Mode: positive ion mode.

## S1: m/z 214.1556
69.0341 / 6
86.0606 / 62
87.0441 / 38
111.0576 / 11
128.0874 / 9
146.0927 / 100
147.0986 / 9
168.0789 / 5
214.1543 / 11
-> Ion C10H20N3O2+, likely [M+H]+ of C10H19N3O2; structure open. Retention 2.2 min.
Candidates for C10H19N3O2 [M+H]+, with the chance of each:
5% CC(C)=CCOC(=O)CCCN=C(N)N (in silico)
5% CC(C)=CCNC(N)=NCCCC(=O)O
90% something else
Assigned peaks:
69.0341 = C4H5O+ (loss of C6H15N3O)
86.0606 = C4H8NO+ (loss of C6H12N2O)
87.0441 = C4H7O2+ (loss of C6H13N3)
146.0927 = C5H12N3O2+ (loss of C5H8)
214.1543 = C10H20N3O2+ (precursor)

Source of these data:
Sample origin: Homo sapiens
Acquired on: maXis
Treatment: storage in fridge for 24 hours
Material: urine
Title: Urine Storage Study 5.16.22
